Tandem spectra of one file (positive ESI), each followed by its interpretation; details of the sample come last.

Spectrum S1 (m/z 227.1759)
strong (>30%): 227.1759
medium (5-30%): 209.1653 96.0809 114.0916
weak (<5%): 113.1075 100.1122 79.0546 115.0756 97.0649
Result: Composition C12H23N2O2+; not identified further. Retention time: 2.5 min.
Annotated peaks: 227.1759 C12H23N2O2+ precursor | 209.1653 C12H21N2O+ (H2O lost) | 115.0756 C6H11O2+ | 114.0916 C6H12NO+ | 113.1075 C6H13N2+ | 100.1122 C6H14N+ | 96.0809 C6H10N+ | 79.0546 C6H7+

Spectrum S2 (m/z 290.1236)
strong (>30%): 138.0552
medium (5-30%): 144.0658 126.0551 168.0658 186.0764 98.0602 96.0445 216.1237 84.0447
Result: Composition C12H20NO7+; not identified further. Likely class: Organooxygen compounds. Retention time: 2.5 min.
Annotated peaks: 216.1237 C10H18NO4+ (C2H2O3 lost) | 186.0764 C8H12NO4+ | 168.0658 C8H10NO3+ | 144.0658 C6H10NO3+ | 138.0552 C7H8NO2+ | 126.0551 C6H8NO2+ | 98.0602 C5H8NO+ | 96.0445 C5H6NO+ | 84.0447 C4H6NO+

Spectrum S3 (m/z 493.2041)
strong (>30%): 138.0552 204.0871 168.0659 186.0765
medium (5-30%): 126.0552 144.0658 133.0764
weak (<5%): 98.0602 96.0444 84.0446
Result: Composition C20H33N2O12+; not identified further. Likely class: Organooxygen compounds. Retention time: 2.5 min.
Annotated peaks: 204.0871 C8H14NO5+ | 186.0765 C8H12NO4+ | 168.0659 C8H10NO3+ | 144.0658 C6H10NO3+ | 138.0552 C7H8NO2+ | 133.0764 C8H9N2+ | 126.0552 C6H8NO2+ | 98.0602 C5H8NO+ | 96.0444 C5H6NO+ | 84.0446 C4H6NO+

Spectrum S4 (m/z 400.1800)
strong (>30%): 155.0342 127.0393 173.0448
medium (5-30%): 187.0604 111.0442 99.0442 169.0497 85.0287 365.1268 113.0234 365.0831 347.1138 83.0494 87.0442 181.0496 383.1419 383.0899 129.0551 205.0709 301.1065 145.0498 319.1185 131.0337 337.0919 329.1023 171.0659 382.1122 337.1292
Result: Likely formula C15H26O11 ([M+NH4]+, ion C15H30NO11+). Likely class: Organooxygen compounds. Retention time: 2.6 min.
Annotated peaks: 205.0709 C8H13O6+ | 187.0604 C8H11O5+ | 181.0496 C9H9O4+ | 173.0448 C7H9O5+ | 171.0659 C8H11O4+ | 169.0497 C8H9O4+ | 155.0342 C7H7O4+ | 145.0498 C6H9O4+ | 131.0337 C5H7O4+ | 129.0551 C6H9O3+ | 127.0393 C6H7O3+ | 113.0234 C5H5O3+ | 111.0442 C6H7O2+ | 99.0442 C5H7O2+ | 87.0442 C4H7O2+ | 85.0287 C4H5O2+ | 83.0494 C5H7O+

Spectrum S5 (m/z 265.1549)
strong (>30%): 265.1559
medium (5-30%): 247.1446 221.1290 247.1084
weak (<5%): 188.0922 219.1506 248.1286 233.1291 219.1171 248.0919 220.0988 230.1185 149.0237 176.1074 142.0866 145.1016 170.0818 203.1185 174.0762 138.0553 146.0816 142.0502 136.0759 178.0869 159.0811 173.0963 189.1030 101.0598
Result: Composition C14H21N2O3+; not identified further. Retention time: 2.6 min.
Annotated peaks: 265.1559 C14H21N2O3+ precursor | 248.1286 C14H18NO3+ (NH3 lost) | 247.1446 C14H19N2O2+ (H2O lost) | 233.1291 C13H17N2O2+ (CH4O lost) | 230.1185 C14H16NO2+ (H2O + NH3 lost) | 221.1290 C12H17N2O2+ (C2H4O lost) | 203.1185 C12H15N2O+ (C2H6O2 lost) | 189.1030 C11H13N2O+ (C3H8O2 lost) | 178.0869 C10H12NO2+ (C4H9NO lost) | 176.1074 C11H14NO+ (C3H7NO2 lost) | 173.0963 C12H13O+ (C2H8N2O2 lost) | 170.0818 C8H12NO3+ (C6H9N lost) | 159.0811 C11H11O+ | 149.0237 C8H5O3+ | 146.0816 C6H12NO3+ | 145.1016 C11H13+ | 142.0866 C7H12NO2+ | 142.0502 C6H8NO3+ | 138.0553 C7H8NO2+ | 136.0759 C8H10NO+ | 101.0598 C5H9O2+

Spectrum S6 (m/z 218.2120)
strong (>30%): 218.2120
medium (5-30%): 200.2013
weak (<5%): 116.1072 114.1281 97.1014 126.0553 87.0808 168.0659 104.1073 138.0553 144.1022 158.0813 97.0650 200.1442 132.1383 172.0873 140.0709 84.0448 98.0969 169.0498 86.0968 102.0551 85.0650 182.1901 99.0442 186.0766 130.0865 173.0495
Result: Likely formula C12H27NO2 ([M+H]+, ion C12H28NO2+). Retention time: 2.6 min.
Annotated peaks: 218.2120 C12H28NO2+ precursor | 200.2013 C12H26NO+ (H2O lost) | 132.1383 C7H18NO+ (C5H10O lost) | 116.1072 C6H14NO+ | 114.1281 C7H16N+ | 104.1073 C5H14NO+ | 98.0969 C6H12N+ | 97.1014 C7H13+ | 97.0650 C6H9O+ | 87.0808 C5H11O+ | 86.0968 C5H12N+

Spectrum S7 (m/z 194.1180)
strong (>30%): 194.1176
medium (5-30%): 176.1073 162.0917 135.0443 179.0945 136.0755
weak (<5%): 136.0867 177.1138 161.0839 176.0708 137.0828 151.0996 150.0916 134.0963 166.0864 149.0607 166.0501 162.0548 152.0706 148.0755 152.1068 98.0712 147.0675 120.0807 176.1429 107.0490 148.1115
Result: Composition C11H16NO2+; not identified further. Retention time: 2.7 min.
Annotated peaks: 194.1176 C11H16NO2+ precursor | 179.0945 C10H13NO2+• | 176.1073 C11H14NO+ (H2O lost) | 166.0864 C9H12NO2+ (C2H4 lost) | 162.0917 C10H12NO+ (CH4O lost) | 161.0839 C10H11NO+• | 152.1068 C9H14NO+ (C2H2O lost) | 152.0706 C8H10NO2+ (C3H6 lost) | 151.0996 C9H13NO+• | 150.0916 C9H12NO+ (C2H4O lost) | 149.0607 C9H9O2+ (C2H7N lost) | 148.1115 C10H14N+ (CH2O2 lost) | 148.0755 C9H10NO+ (C2H6O lost) | 137.0828 C8H11NO+• | 136.0755 C8H10NO+ (C3H6O lost) | 135.0443 C8H7O2+ (C3H9N lost) | 134.0963 C9H12N+ (C2H4O2 lost) | 120.0807 C8H10N+ (C3H6O2 lost) | 107.0490 C7H7O+ (C4H9NO lost)

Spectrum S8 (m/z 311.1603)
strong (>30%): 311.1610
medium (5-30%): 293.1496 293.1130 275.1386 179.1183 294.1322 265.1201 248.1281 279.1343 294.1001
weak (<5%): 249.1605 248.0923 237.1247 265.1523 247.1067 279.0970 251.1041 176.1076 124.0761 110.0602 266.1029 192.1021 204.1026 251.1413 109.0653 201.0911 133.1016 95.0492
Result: Composition C15H23N2O5+; not identified further. Another ion of the same compound would help confirm this. Retention time: 2.7 min.
Annotated peaks: 311.1610 C15H23N2O5+ precursor | 293.1496 C15H21N2O4+ (H2O lost) | 279.1343 C14H19N2O4+ (CH4O lost) | 275.1386 C15H19N2O3+ (2 H2O lost) | 266.1029 C13H16NO5+ (C2H7N lost) | 249.1605 C14H21N2O2+ (CH2O3 lost) | 248.1281 C14H18NO3+ (CH5NO2 lost) | 248.0923 C13H14NO4+ (C2H9NO lost) | 204.1026 C12H14NO2+ | 201.0911 C13H13O2+ | 192.1021 C11H14NO2+ | 179.1183 C10H15N2O+ | 176.1076 C11H14NO+ | 133.1016 C10H13+ | 124.0761 C7H10NO+ | 110.0602 C6H8NO+ | 109.0653 C7H9O+ | 95.0492 C6H7O+

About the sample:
Source given for the study: environmental samples
Acquired on: Q Exactive
Sample: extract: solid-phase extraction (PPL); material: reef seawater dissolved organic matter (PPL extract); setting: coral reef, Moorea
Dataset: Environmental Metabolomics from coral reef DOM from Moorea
